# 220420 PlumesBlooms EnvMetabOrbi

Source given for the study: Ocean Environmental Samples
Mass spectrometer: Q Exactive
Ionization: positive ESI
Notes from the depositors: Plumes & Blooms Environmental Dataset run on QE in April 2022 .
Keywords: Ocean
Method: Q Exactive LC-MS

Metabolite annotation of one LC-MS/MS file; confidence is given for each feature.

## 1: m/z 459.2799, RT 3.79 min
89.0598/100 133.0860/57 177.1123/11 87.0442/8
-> Composition C20H43O11+; not identified further. (p = 0.99).
Peak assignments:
- 177.1123: C8H17O4+
- 89.0598: C4H9O2+
- 87.0442: C4H7O2+

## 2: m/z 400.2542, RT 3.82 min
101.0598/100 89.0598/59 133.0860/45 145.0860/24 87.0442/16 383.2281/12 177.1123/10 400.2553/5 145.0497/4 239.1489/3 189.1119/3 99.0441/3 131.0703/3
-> Ion C17H38NO9+, likely [M+NH4]+ of C17H34O9; structure open. (p = 0.97).
Ranked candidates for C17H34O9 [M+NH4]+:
- CCOC(=O)CCOCCOCCOCCOCCOCCOCCO 0.24
- OCCOCCOCCOCCOCCOCCOCC1COCCO1 (in silico) 0.05
- none of these 0.71
Peak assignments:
- 400.2553: precursor
- 383.2281: C17H35O9+
- 177.1123: C8H17O4+
- 145.0860: C7H13O3+
- 145.0497: C6H9O4+
- 101.0598: C5H9O2+
- 89.0598: C4H9O2+
- 87.0442: C4H7O2+

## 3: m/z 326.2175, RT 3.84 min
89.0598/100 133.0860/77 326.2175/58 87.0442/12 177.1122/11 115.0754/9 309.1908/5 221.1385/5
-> Ion C14H32NO7+, likely [M+NH4]+ of C14H28O7; structure open. (p = 0.93).
Ranked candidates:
- 21-Crown-7, C1COCCOCCOCCOCCOCCOCCO1 as [M+NH4]+ 0.45
- C=COCCOCCOCCOCCOCCOCCO as [M+NH4]+ 0.12
- 2-methyl-1,3,6,9,12,15,18-heptaoxacycloicosane, CC1OCCOCCOCCOCCOCCOCCO1 as [M+NH4]+ 0.07
- NCCOCCOCCOCCOCCOCCOCCO as [M+H]+ 0.03
- none of these 0.33
Peak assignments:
- 326.2175: precursor
- 309.1908: C14H29O7+
- 221.1385: C10H21O5+
- 177.1122: C8H17O4+
- 115.0754: C6H11O2+
- 89.0598: C4H9O2+
- 87.0442: C4H7O2+

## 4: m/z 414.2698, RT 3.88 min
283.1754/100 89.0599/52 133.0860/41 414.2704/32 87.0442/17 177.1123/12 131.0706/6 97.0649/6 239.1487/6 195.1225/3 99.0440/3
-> Ion C18H40NO9+, likely [M+NH4]+ of C18H36O9; structure open. (p = 0.94).
Peak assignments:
- 414.2704: precursor
- 283.1754: C12H27O7+
- 239.1487: C10H23O6+
- 177.1123: C8H17O4+
- 131.0706: C6H11O3+
- 97.0649: C6H9O+
- 89.0599: C4H9O2+
- 87.0442: C4H7O2+

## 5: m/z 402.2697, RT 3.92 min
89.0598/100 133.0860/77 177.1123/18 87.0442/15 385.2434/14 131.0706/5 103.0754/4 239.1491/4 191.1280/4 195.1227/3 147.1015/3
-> Ion C17H40NO9+, likely [M+NH4]+ of C17H36O9; structure open. Class: Organooxygen compounds. (p = 0.98).
Ranked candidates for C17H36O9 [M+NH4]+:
- COCCOCCOCCOCCOCCOCCOCCOCCO 0.23
- OCCOCCOCCOCCCOCCOCCOCCOCCO (in silico) 0.06
- OCCOCCOCCCOCCOCCOCCOCCOCCO (in silico) 0.03
- none of these 0.68
Peak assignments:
- 385.2434: C17H37O9+
- 239.1491: C10H23O6+
- 177.1123: C8H17O4+
- 131.0706: C6H11O3+
- 103.0754: C5H11O2+
- 89.0598: C4H9O2+
- 87.0442: C4H7O2+

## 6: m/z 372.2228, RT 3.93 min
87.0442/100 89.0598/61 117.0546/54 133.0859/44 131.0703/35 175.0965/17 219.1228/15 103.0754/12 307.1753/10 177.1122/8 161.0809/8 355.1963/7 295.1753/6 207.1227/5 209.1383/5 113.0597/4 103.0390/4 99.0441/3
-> Ion C15H34NO9+, likely [M+NH4]+ of C15H30O9; structure open. (p = 0.87).
Ranked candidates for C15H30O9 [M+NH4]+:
- O=C(O)CCOCCOCCOCCOCCOCCOCCO 0.12
- CC(=O)OCCOCCOCCOCCOCCOCCOCO (in silico) 0.05
- CC(=O)OCOCCOCCOCCOCCOCCOCCO (in silico) 0.04
- none of these 0.79
Peak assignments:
- 355.1963: C15H31O9+
- 307.1753: C14H27O7+
- 295.1753: C13H27O7+
- 209.1383: C9H21O5+
- 207.1227: C9H19O5+
- 177.1122: C8H17O4+
- 175.0965: C8H15O4+
- 161.0809: C7H13O4+
- 131.0703: C6H11O3+
- 117.0546: C5H9O3+
- 113.0597: C6H9O2+
- 103.0754: C5H11O2+
- 89.0598: C4H9O2+
- 87.0442: C4H7O2+

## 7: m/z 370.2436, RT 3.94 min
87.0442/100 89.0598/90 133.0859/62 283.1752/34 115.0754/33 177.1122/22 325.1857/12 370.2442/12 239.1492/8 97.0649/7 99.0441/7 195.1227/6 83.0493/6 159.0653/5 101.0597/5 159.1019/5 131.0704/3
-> Composition C16H36NO8+; not identified further. (p = 0.99).
Peak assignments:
- 370.2442: precursor
- 325.1857: C14H29O8+
- 283.1752: C12H27O7+
- 239.1492: C10H23O6+
- 195.1227: C8H19O5+
- 177.1122: C8H17O4+
- 159.1019: C8H15O3+
- 159.0653: C7H11O4+
- 115.0754: C6H11O2+
- 101.0597: C5H9O2+
- 99.0441: C5H7O2+
- 97.0649: C6H9O+
- 89.0598: C4H9O2+
- 87.0442: C4H7O2+
- 83.0493: C5H7O+

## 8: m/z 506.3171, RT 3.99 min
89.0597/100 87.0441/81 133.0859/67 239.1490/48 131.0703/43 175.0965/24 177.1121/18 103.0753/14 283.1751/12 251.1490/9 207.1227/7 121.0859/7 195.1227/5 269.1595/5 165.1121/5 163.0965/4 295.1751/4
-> Ion C21H48NO12+, likely [M+NH4]+ of C21H44O12; structure open. Class: Organooxygen compounds. (p = 0.94).
Peak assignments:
- 283.1751: C12H27O7+
- 269.1595: C11H25O7+
- 251.1490: C11H23O6+
- 239.1490: C10H23O6+
- 207.1227: C9H19O5+
- 195.1227: C8H19O5+
- 177.1121: C8H17O4+
- 175.0965: C8H15O4+
- 165.1121: C7H17O4+
- 131.0703: C6H11O3+
- 121.0859: C5H13O3+
- 103.0753: C5H11O2+
- 89.0597: C4H9O2+
- 87.0441: C4H7O2+

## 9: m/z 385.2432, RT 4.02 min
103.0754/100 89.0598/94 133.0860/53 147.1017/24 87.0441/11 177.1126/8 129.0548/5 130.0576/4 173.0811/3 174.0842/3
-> Composition C17H37O9+; not identified further. Class: Organooxygen compounds. (p = 1.00).
Peak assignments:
- 177.1126: C8H17O4+
- 147.1017: C7H15O3+
- 129.0548: C6H9O3+
- 103.0754: C5H11O2+
- 89.0598: C4H9O2+
- 87.0441: C4H7O2+

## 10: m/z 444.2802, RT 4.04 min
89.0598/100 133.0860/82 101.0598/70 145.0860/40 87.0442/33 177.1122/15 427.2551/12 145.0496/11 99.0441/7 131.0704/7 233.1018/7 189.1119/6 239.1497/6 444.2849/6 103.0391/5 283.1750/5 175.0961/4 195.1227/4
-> Ion C19H42NO10+, likely [M+NH4]+ of C19H38O10; structure open. (p = 0.97).
Ranked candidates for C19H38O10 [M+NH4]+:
- CCOC(=O)CCOCCOCCOCCOCCOCCOCCOCCO 0.23
- OCCOCCOCCOCCOCCOCCOCCOCC1COCCO1 (in silico) 0.06
- none of these 0.71
Peak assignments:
- 444.2849: precursor
- 427.2551: C19H39O10+
- 283.1750: C12H27O7+
- 239.1497: C10H23O6+
- 233.1018: C10H17O6+
- 189.1119: C9H17O4+
- 177.1122: C8H17O4+
- 175.0961: C8H15O4+
- 145.0860: C7H13O3+
- 145.0496: C6H9O4+
- 131.0704: C6H11O3+
- 103.0391: C4H7O3+
- 101.0598: C5H9O2+
- 99.0441: C5H7O2+
- 89.0598: C4H9O2+
- 87.0442: C4H7O2+

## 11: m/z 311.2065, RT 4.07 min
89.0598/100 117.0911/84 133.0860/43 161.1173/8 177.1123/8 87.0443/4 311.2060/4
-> Composition C14H31O7+; not identified further. (p = 1.00).
Peak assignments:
- 311.2060: precursor
- 177.1123: C8H17O4+
- 161.1173: C8H17O3+
- 117.0911: C6H13O2+
- 89.0598: C4H9O2+
- 87.0443: C4H7O2+

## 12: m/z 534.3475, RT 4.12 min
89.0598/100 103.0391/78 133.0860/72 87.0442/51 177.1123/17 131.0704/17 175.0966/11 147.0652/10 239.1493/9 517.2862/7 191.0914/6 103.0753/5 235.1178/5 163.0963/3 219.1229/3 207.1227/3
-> Ion C23H52NO12+, likely [M+NH4]+ of C23H48O12; structure open. Class: Organooxygen compounds. (p = 0.93).
Ranked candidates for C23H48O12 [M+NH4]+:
- COCCOCCOCCOCCOCCOCCOCCOCCOCCOCCOCCO 0.43
- CC(O)COCCOCCOCCOCCOCCOCCOCCOCCOCCOCCO 0.04
- none of these 0.53
Peak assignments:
- 239.1493: C10H23O6+
- 235.1178: C10H19O6+
- 191.0914: C8H15O5+
- 177.1123: C8H17O4+
- 175.0966: C8H15O4+
- 147.0652: C6H11O4+
- 131.0704: C6H11O3+
- 103.0753: C5H11O2+
- 103.0391: C4H7O3+
- 89.0598: C4H9O2+
- 87.0442: C4H7O2+

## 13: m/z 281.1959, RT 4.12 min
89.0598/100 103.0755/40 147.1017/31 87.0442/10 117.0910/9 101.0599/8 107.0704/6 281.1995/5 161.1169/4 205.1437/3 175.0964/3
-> Ion C13H29O6+, likely [M+H]+ of C13H28O6; structure open. Class: Organooxygen compounds. (p = 0.96).
Peak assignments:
- 147.1017: C7H15O3+
- 117.0910: C6H13O2+
- 107.0704: C4H11O3+
- 103.0755: C5H11O2+
- 101.0599: C5H9O2+
- 89.0598: C4H9O2+
- 87.0442: C4H7O2+

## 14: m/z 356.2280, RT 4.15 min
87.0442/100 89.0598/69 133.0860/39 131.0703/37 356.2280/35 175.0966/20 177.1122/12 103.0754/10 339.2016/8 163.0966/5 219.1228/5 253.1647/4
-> Ion C15H34NO8+, likely [M+NH4]+ of C15H30O8; structure open. (p = 0.92).
Ranked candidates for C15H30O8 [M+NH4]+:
- COCCOCCOCCOCCOCCOCCC(=O)OC 0.31
- COCCOCCOCCOCCOCCOCCOCC=O 0.04
- none of these 0.65
Peak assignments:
- 356.2280: precursor
- 339.2016: C15H31O8+
- 177.1122: C8H17O4+
- 175.0966: C8H15O4+
- 163.0966: C7H15O4+
- 131.0703: C6H11O3+
- 103.0754: C5H11O2+
- 89.0598: C4H9O2+
- 87.0442: C4H7O2+

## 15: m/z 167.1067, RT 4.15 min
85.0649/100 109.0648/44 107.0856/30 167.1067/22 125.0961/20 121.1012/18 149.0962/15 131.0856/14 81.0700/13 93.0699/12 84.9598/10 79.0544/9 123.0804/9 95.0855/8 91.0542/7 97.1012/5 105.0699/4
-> Composition C10H15O2+; not identified further. (p = 1.00).
Peak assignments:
- 167.1067: precursor
- 149.0962: C10H13O+
- 131.0856: C10H11+
- 125.0961: C8H13O+
- 123.0804: C8H11O+
- 121.1012: C9H13+
- 109.0648: C7H9O+
- 107.0856: C8H11+
- 97.1012: C7H13+
- 95.0855: C7H11+
- 93.0699: C7H9+
- 91.0542: C7H7+
- 85.0649: C5H9O+
- 81.0700: C6H9+
- 79.0544: C6H7+

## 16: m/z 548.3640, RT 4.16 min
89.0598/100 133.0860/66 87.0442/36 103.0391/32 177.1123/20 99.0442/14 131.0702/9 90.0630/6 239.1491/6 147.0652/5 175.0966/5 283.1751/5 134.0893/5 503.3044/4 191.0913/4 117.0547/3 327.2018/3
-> Ion C24H54NO12+, likely [M+NH4]+ of C24H50O12; structure open. Class: Organooxygen compounds. (p = 0.93).
Peak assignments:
- 283.1751: C12H27O7+
- 239.1491: C10H23O6+
- 177.1123: C8H17O4+
- 175.0966: C8H15O4+
- 147.0652: C6H11O4+
- 131.0702: C6H11O3+
- 103.0391: C4H7O3+
- 99.0442: C5H7O2+
- 89.0598: C4H9O2+
- 87.0442: C4H7O2+

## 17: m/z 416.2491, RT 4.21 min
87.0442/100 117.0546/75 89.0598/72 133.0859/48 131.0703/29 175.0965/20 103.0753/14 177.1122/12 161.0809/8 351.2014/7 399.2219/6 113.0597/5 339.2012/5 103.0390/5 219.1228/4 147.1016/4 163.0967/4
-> Ion C17H38NO10+, likely [M+NH4]+ of C17H34O10; structure open. (p = 0.93).
Ranked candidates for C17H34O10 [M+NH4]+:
- COC(=O)COCCOCCOCCOCCOCCOCCOCCO 0.21
- O=COCCOCCOCCOCCOCCOCCOCCOCCO (in silico) 0.10
- O=C(O)CCOCCOCCOCCOCCOCCOCCOCCO 0.05
- none of these 0.64
Peak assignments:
- 399.2219: C17H35O10+
- 351.2014: C16H31O8+
- 339.2012: C15H31O8+
- 219.1228: C10H19O5+
- 177.1122: C8H17O4+
- 175.0965: C8H15O4+
- 161.0809: C7H13O4+
- 147.1016: C7H15O3+
- 131.0703: C6H11O3+
- 117.0546: C5H9O3+
- 113.0597: C6H9O2+
- 103.0753: C5H11O2+
- 103.0390: C4H7O3+
- 89.0598: C4H9O2+
- 87.0442: C4H7O2+

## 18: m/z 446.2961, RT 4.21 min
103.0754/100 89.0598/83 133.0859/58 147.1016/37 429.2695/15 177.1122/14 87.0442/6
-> Ion C19H44NO10+, likely [M+NH4]+ of C19H40O10; structure open. (p = 0.99).
Ranked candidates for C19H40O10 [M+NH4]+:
- nonaethylene glycol monomethyl ether, COCCOCCOCCOCCOCCOCCOCCOCCOCCO 0.50
- none of these 0.50
Peak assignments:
- 429.2695: C19H41O10+
- 177.1122: C8H17O4+
- 147.1016: C7H15O3+
- 103.0754: C5H11O2+
- 89.0598: C4H9O2+
- 87.0442: C4H7O2+

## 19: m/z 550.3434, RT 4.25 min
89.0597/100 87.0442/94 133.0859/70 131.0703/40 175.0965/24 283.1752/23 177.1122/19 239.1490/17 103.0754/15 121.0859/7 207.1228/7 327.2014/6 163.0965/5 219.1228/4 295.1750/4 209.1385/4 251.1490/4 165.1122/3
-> Ion C23H52NO13+, likely [M+NH4]+ of C23H48O13; structure open. (p = 0.86).
Peak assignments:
- 327.2014: C14H31O8+
- 295.1750: C13H27O7+
- 283.1752: C12H27O7+
- 251.1490: C11H23O6+
- 239.1490: C10H23O6+
- 219.1228: C10H19O5+
- 209.1385: C9H21O5+
- 207.1228: C9H19O5+
- 177.1122: C8H17O4+
- 175.0965: C8H15O4+
- 163.0965: C7H15O4+
- 131.0703: C6H11O3+
- 121.0859: C5H13O3+
- 103.0754: C5H11O2+
- 89.0597: C4H9O2+
- 87.0442: C4H7O2+

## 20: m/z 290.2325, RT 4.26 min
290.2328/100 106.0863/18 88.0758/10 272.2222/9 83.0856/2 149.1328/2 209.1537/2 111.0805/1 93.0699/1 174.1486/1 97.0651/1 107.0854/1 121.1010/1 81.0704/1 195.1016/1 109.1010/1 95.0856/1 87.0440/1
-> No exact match. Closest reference: a known compound, O=C(CCCCCCCCCO)N(CCO)CCO ([M+H]+ 276.2169), shifted by +14.0157 (+CH2). (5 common, 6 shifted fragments) That gives C15H31NO4 ([M+H]+). Treat the relationship as a lead only.
Peak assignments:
- 290.2328: precursor
- 272.2222: C15H30NO3+
- 149.1328: C11H17+
- 121.1010: C9H13+
- 111.0805: C7H11O+
- 109.1010: C8H13+
- 107.0854: C8H11+
- 106.0863: C4H12NO2+
- 97.0651: C6H9O+
- 95.0856: C7H11+
- 93.0699: C7H9+
- 88.0758: C4H10NO+
- 83.0856: C6H11+
- 81.0704: C6H9+
